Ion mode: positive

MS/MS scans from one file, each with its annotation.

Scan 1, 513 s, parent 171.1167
89.071 <32>
91.055 <18>
102.968 <14>
106.965 <66>
115.054 <14>
124.976 <55>
128.062 <35>
129.070 <999> <C10H9+>
142.078 <17>
142.987 <39>
143.086 <445> <C11H11+>
153.091 <11>
153.127 <11>
171.117 <459> <C13H15+ (precursor)>
Interpretation: Composition C13H15+; not identified further. Estimated probability 0.99.

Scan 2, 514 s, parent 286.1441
84.081 <23> <C5H10N+ tetrahydropyridinium (piperidine type)>
86.096 <14> <C5H12N+ (*N1CCCCC1)>
112.076 <43> <C6H10NO+ (*C(=O)N1CCCCC1)>
115.054 <19> <C9H7+>
135.044 <90> <C8H7O2+>
143.049 <11> <C10H7O+>
151.099 <10>
171.044 <11> <C11H7O2+>
173.060 <20> <C11H9O2+ (*C=CC=Cc1ccc2c(c1)OCO2)>
201.055 <781> <C12H9O3+ (*C(=O)C=CC=Cc1ccc2c(c1)OCO2)>
202.058 <38>
286.144 <999> <C17H20NO3+ (precursor)>
Interpretation: C17H19NO3, seen as [M+H]+. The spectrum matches Piperine, O=C(C=CC=Cc1ccc2c(c1)OCO2)N1CCCCC1 (MSI level 2).

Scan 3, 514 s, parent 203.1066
95.049 <17> <C6H7O+>
106.965 <18>
121.065 <18> <C8H9O+>
124.976 <19>
130.963 <7>
146.073 <7>
147.080 <5>
148.974 <21>
157.102 <5>
159.081 <7>
161.096 <266> <C11H13O+>
162.100 <14>
170.978 <6>
173.096 <9>
174.068 <16>
175.076 <42> <C11H11O2+>
175.112 <69> <C12H15O+>
185.096 <83> <C13H13O+>
189.976 <28>
203.107 <999> <C13H15O2+ (precursor)>
Interpretation: Composition C13H15O2+; not identified further. Estimated probability 0.97.

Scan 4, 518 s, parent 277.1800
165.055 <6>
177.128 <7>
179.107 <17>
221.118 <6>
234.969 <5>
235.169 <463> <C15H23O2+>
277.180 <999> <C17H25O3+ (precursor)>
Interpretation: Composition C17H25O3+; not identified further. Estimated probability 0.99.

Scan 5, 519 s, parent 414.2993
76.039 <190> <C2H6NO2+>
81.070 <34> <C6H9+>
95.085 <33> <C7H11+>
107.085 <36> <C8H11+>
119.085 <35> <C9H11+>
121.101 <35> <C9H13+>
126.846 <30>
134.981 <28>
135.117 <72> <C10H15+>
145.101 <38> <C11H13+>
147.117 <64> <C11H15+>
149.132 <36> <C11H17+>
158.081 <259> <C7H12NO3+>
161.132 <172> <C12H17+>
175.112 <35> <C12H15O+>
175.148 <63> <C13H19+>
177.128 <46> <C12H17O+>
182.985 <31>
189.164 <61> <C14H21+>
201.048 <30>
201.164 <288> <C15H21+>
203.180 <50> <C15H23+>
211.148 <35> <C16H19+>
212.128 <72> <C11H18NO3+>
213.164 <38> <C16H21+>
215.179 <349> <C16H23+>
229.195 <36> <C17H25+>
238.143 <60> <C13H20NO3+>
241.195 <35> <C18H25+>
243.211 <29> <C18H27+>
278.175 <45> <C16H24NO3+>
321.257 <334> <C24H33+>
339.268 <611> <C24H35O+>
371.746 <30>
407.158 <29>
414.299 <999> <C26H40NO3+ (precursor)>
Interpretation: Composition C26H40NO3+; not identified further. Class: Steroids and steroid derivatives. Estimated probability 1.00.

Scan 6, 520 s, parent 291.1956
121.028 <16>
147.044 <16>
179.070 <32>
203.107 <70> <C13H15O2+>
233.153 <11>
235.133 <37>
249.185 <999> <C16H25O2+>
259.169 <32>
291.196 <755> <C18H27O3+ (precursor)>
Interpretation: Composition C18H27O3+; not identified further. Estimated probability 1.00.

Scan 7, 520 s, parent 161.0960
105.070 <52> <C8H9+>
115.015 <13>
116.986 <5>
121.065 <22> <C8H9O+>
129.030 <6>
133.065 <24> <C9H9O+>
133.101 <56> <C10H13+>
146.073 <53> <C10H10O+•>
161.096 <999> <C11H13O+ (precursor)>
Interpretation: Composition C11H13O+; not identified further. Estimated probability 1.00.

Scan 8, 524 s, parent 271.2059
81.070 <32> <C6H9+>
83.085 <31> <C6H11+>
93.070 <19>
95.086 <26> <C7H11+>
97.065 <81> <C6H9O+>
97.105 <15>
107.086 <35> <C8H11+>
109.101 <66> <C8H13+>
111.117 <20>
121.101 <20>
122.104 <16>
123.081 <24>
133.101 <28> <C10H13+>
135.117 <21>
145.101 <77> <C11H13+>
147.117 <92> <C11H15+>
149.132 <39> <C11H17+>
157.101 <70> <C12H13+>
159.117 <77> <C12H15+>
161.096 <19>
161.133 <81> <C12H17+>
170.832 <17>
171.117 <74> <C13H15+>
173.133 <41> <C13H17+>
175.112 <22>
175.148 <105> <C13H19+>
189.128 <97> <C13H17O+>
196.159 <20>
197.133 <114> <C15H17+>
213.164 <188> <C16H21+>
227.180 <91> <C17H23+>
253.196 <634> <C19H25+>
254.199 <40>
271.206 <999> <C19H27O+ (precursor)>
Interpretation: Composition C19H27O+; not identified further. Class: Steroids and steroid derivatives. Estimated probability 1.00.
Chance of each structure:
- 0.30 Dehydroepiandrosterone, CC12CCC3C(CC=C4CC(O)CCC43C)C1CCC2=O as [M+H-H2O]+
- 0.07 CC12CCCC=C1CCC1C2=CCC2(C)C(=O)CCC12 as [M+H]+
- 0.05 CC12CCC3C(C(O)C=C4CCCCC43C)C1CCC2=O as [M+H-H2O]+
- 0.04 CC12CCC3C(CC=C4CCCC(O)C43C)C1CCC2=O as [M+H-H2O]+
- 0.03 CC12CCC3C(CC=C4CCC(O)CC43C)C1CCC2=O as [M+H-H2O]+
- 0.51 something else

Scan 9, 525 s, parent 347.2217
81.070 <65> <C6H9+>
95.085 <23>
97.101 <23>
135.117 <30>
147.117 <28>
149.096 <67> <C10H13O+>
149.133 <64> <C11H17+>
153.127 <24>
159.117 <77> <C12H15+>
161.133 <20>
163.112 <20>
165.091 <999> <C10H13O2+>
165.128 <22>
175.112 <71> <C12H15O+>
177.091 <163> <C11H13O2+>
177.128 <163> <C12H17O+>
189.091 <63> <C12H13O2+>
189.127 <28>
191.107 <109> <C12H15O2+>
199.112 <70> <C14H15O+>
203.107 <605> <C13H15O2+>
205.123 <167> <C13H17O2+>
217.123 <191> <C14H17O2+>
219.138 <25>
231.138 <99> <C15H19O2+>
243.136 <561>
261.147 <100>
283.205 <21>
293.191 <26>
296.177 <63>
301.180 <33>
301.217 <38>
311.201 <301> <C21H27O2+>
319.190 <57> <C19H27O4+>
329.212 <506> <C21H29O3+>
347.222 <264> <C21H31O4+ (precursor)>
Interpretation: Likely formula C21H30O4 ([M+H]+, ion C21H31O4+). Estimated probability 0.93.
Chance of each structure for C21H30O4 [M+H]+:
- 0.13 Cc1c(C)c2c(c(C)c1O)C=CC(C)(CCCC(C)CCC(=O)O)O2 (in silico)
- 0.87 something else

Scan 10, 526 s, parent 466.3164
76.039 <51> <C2H6NO2+>
104.107 <17>
147.117 <16>
158.081 <85> <C7H12NO3+ (*C(C)CCC(=O)NCC(=O)O)>
159.117 <22> <C12H15+>
184.073 <19>
199.148 <40> <C15H19+>
201.164 <19>
209.133 <80> <C16H17+>
213.164 <59> <C16H21+>
223.148 <24>
225.164 <16>
227.143 <74> <C16H19O+>
227.180 <33> <C17H23+>
241.195 <27> <C18H25+>
295.207 <19>
295.243 <16>
319.242 <232> <C24H31+>
337.253 <586> <C24H33O+>
355.263 <29>
412.285 <999> <C26H38NO3+>
430.295 <89> <C26H40NO4+>
Interpretation: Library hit: glycocholic acid; C26H43NO6; [M+H]+; CC(CCC(=O)NCC(=O)O)C1CCC2C3C(O)CC4CC(O)CCC4(C)C3CC(O)C12C. Compound class: Lipids and lipid-like molecules > Steroids and steroid derivatives.

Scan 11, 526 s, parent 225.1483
98.976 <54>
100.972 <46>
100.980 <23>
109.065 <23>
116.986 <75>
118.982 <48>
118.990 <24>
134.997 <40>
136.993 <51>
137.001 <25>
147.117 <11>
165.128 <999> <C11H17O+>
177.007 <25>
179.003 <32>
179.012 <44>
179.143 <43> <C12H19O+>
197.014 <22>
197.022 <26>
207.138 <32>
225.149 <272> <C13H21O3+ (precursor)>
Interpretation: Composition C13H21O3+; not identified further. Estimated probability 0.97.
Chance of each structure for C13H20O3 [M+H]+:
- 0.28 (1-methyl-3-oxo-2-pent-2-enylcyclopentyl) acetate, CCC=CCC1C(=O)CCC1(C)OC(C)=O
- 0.04 [2-methylidene-1-(4-oxobutyl)cyclohexyl] acetate, C=C1CCCCC1(CCCC=O)OC(C)=O
- 0.03 2-acetyl-2-pentylcyclohexane-1,4-dione, CCCCCC1(C(C)=O)CC(=O)CCC1=O
- 0.65 something else

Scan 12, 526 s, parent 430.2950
76.039 <94> <C2H6NO2+>
81.070 <13> <C6H9+>
107.086 <40> <C8H11+>
109.101 <16> <C8H13+>
145.102 <14> <C11H13+>
147.117 <18> <C11H15+>
158.081 <137> <C7H12NO3+ (*C(C)CCC(=O)NCC(=O)O)>
159.117 <38> <C12H15+>
165.091 <41>
173.133 <13> <C13H17+>
175.148 <16>
185.132 <14> <C14H17+>
199.148 <58> <C15H19+>
209.133 <129> <C16H17+>
210.113 <14>
211.148 <19> <C16H19+>
213.164 <81> <C16H21+>
223.149 <31> <C17H19+>
224.128 <29>
225.164 <37> <C17H21+>
227.143 <149> <C16H19O+>
227.180 <70> <C17H23+>
229.159 <32> <C16H21O+>
239.180 <13> <C18H23+>
241.195 <32> <C18H25+>
243.175 <15> <C17H23O+>
255.175 <14>
293.227 <16> <C22H29+>
295.206 <16>
295.243 <33> <C22H31+>
304.192 <17>
309.258 <19> <C23H33+>
319.242 <318> <C24H31+>
337.253 <729> <C24H33O+>
412.285 <999> <C26H38NO3+>
430.295 <87> <C26H40NO4+ (precursor)>
Interpretation: Level 2: glycocholic acid | C26H43NO6 | [M+H-2H2O]+ | CC(CCC(=O)NCC(=O)O)C1CCC2C3C(O)CC4CC(O)CCC4(C)C3CC(O)C12C. Belongs to Lipids and lipid-like molecules / Steroids and steroid derivatives.

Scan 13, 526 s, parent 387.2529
83.049 <22>
101.060 <54>
105.070 <20>
115.087 <67>
121.065 <19> <C8H9O+>
123.081 <27> <C8H11O+>
125.096 <100> <C8H13O+>
135.081 <31> <C9H11O+>
145.101 <62> <C11H13+>
159.116 <23> <C12H15+>
185.133 <23> <C14H17+>
195.117 <27>
199.148 <26> <C15H19+>
213.128 <24> <C15H17O+>
217.158 <58> <C15H21O+>
223.149 <19> <C17H19+>
227.143 <141> <C16H19O+>
229.159 <21> <C16H21O+>
233.154 <34>
241.159 <64> <C17H21O+>
245.154 <258>
251.180 <27>
255.174 <27> <C18H23O+>
261.186 <115> <C17H25O2+>
263.164 <24>
268.183 <59>
269.190 <25> <C19H25O+>
273.185 <22> <C18H25O2+>
293.190 <80> <C21H25O+>
309.223 <18>
311.201 <86>
323.237 <59> <C23H31O+>
333.222 <185> <C24H29O+>
351.232 <501> <C24H31O2+>
369.243 <999> <C24H33O3+>
387.253 <305> <C24H35O4+ (precursor)>
Interpretation: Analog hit: 12-Ketolithocholic acid | CC(CCC(=O)O)C1CCC2C3CCC4CC(O)CCC4(C)C3CC(=O)C12C | [M+H-H2O]+ | delta +13.9793 | +O -H2. That gives C24H35O4+. The formula is firmer than the structure.

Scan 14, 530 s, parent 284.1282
110.060 <69> <C6H8NO+>
135.044 <449> <C8H7O2+>
160.901 <15>
173.060 <28>
201.055 <860> <C12H9O3+>
215.066 <15>
218.031 <20>
243.114 <24>
284.129 <999> <C17H18NO3+ (precursor)>
Interpretation: Composition C17H18NO3+; not identified further. Estimated probability 1.00.

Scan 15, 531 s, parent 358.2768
81.070 <117> <C6H9+>
83.085 <128> <C6H11+>
87.044 <49> <C4H7O2+>
95.085 <136> <C7H11+>
97.065 <30>
97.101 <204> <C7H13+>
109.101 <64> <C8H13+>
111.117 <61> <C8H15+>
119.086 <55> <C9H11+>
121.101 <55> <C9H13+>
126.157 <29>
133.101 <122> <C10H13+>
135.117 <54> <C10H15+>
137.096 <61> <C9H13O+>
137.132 <64> <C10H17+>
147.117 <52> <C11H15+>
149.132 <45> <C11H17+>
151.111 <53> <C10H15O+>
151.148 <63> <C11H19+>
153.088 <30>
161.132 <47> <C12H17+>
163.148 <47> <C12H19+>
165.128 <42> <C11H17O+>
175.148 <55> <C13H19+>
199.152 <43> <C12H23S+>
200.945 <29>
225.167 <45> <C14H25S+>
245.226 <196> <C18H29+>
263.236 <55> <C18H31O+>
281.230 <136> <C18H33S+>
292.089 <33>
295.244 <99> <C19H35S+>
298.312 <41> <C19H40NO+>
323.240 <41> <C20H35OS+>
341.250 <999> <C20H37O2S+>
342.253 <268>
Interpretation: Best formula C20H39NO2S as [M+H]+; not identified further.

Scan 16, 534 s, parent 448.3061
76.039 <14>
92.122 <14>
95.086 <13>
104.957 <13>
109.101 <20>
133.101 <15>
145.101 <142> <C11H13+>
149.133 <65> <C11H17+>
159.117 <18>
161.133 <18>
177.164 <17>
201.164 <24>
211.148 <18>
213.164 <14>
215.180 <30>
223.148 <15>
227.143 <28>
241.196 <15>
245.154 <63> <C16H21O2+>
255.175 <19>
259.170 <16>
309.258 <999> <C23H33+>
310.261 <126>
319.243 <124> <C24H31+>
327.268 <25>
337.253 <313> <C24H33O+>
338.257 <27>
339.128 <15>
355.264 <763> <C24H35O2+>
356.267 <115>
373.274 <174> <C24H37O3+>
374.277 <19>
405.130 <14>
412.286 <137> <C26H38NO3+>
430.296 <174> <C26H40NO4+>
448.306 <234> <C26H42NO5+ (precursor)>
Interpretation: Composition C26H42NO5+; not identified further. Class: Steroids and steroid derivatives. Estimated probability 1.00.

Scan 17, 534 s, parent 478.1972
104.107 <15>
148.076 <13>
152.071 <36>
166.086 <30>
194.081 <141> <C10H12NO3+>
220.097 <14>
226.087 <48> <C14H12NO2+>
228.090 <14>
243.113 <297> <C14H15N2O2+>
269.129 <35>
271.108 <30>
283.109 <21>
285.124 <999> <C16H17N2O3+>
287.139 <17>
297.124 <314> <C17H17N2O3+>
387.158 <35>
390.181 <30>
432.192 <27>
450.203 <612> <C25H28N3O5+>
460.187 <745> <C26H26N3O5+>
478.198 <473> <C26H28N3O6+ (precursor)>
Interpretation: Composition C26H28N3O6+; not identified further. Class: Tetrapyrroles and derivatives. Estimated probability 1.00.
Chance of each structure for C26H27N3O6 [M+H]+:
- 0.06 C=CC1=C(C)C(=O)N=C1C=c1[nH]c(=Cc2[nH]c(C=O)c(C)c2CCC(=O)O)c(CCC(=O)O)c1C (in silico)
- 0.06 C=CC1=C(C)C(C=c2[nH]c(=Cc3[nH]c(C=O)c(C)c3CCC(=O)O)c(CCC(=O)O)c2C)=NC1=O (in silico)
- 0.88 something else

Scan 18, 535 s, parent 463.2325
85.029 <133> <C4H5O2+>
95.013 <40> <C5H3O2+>
103.039 <42> <C4H7O3+>
109.101 <31>
113.023 <76> <C5H5O3+>
123.117 <22>
131.034 <78> <C5H7O4+>
141.018 <711> <C6H5O4+>
149.060 <29>
159.029 <161> <C6H7O5+>
163.075 <49> <C10H11O2+>
165.091 <123> <C10H13O2+>
179.107 <10>
191.107 <999> <C12H15O2+>
205.123 <956> <C13H17O2+>
217.123 <232> <C14H17O2+>
231.138 <49> <C15H19O2+>
243.138 <20>
245.154 <275> <C16H21O2+>
269.190 <24>
285.185 <94> <C19H25O2+>
287.201 <949> <C19H27O2+>
293.190 <23>
297.186 <52> <C20H25O2+>
349.128 <10>
367.139 <52> <C18H23O8+>
381.155 <21>
427.212 <28>
445.222 <26>
463.232 <24> <C25H35O8+ (precursor)>
Interpretation: Composition C25H35O8+; not identified further. Estimated probability 0.98.
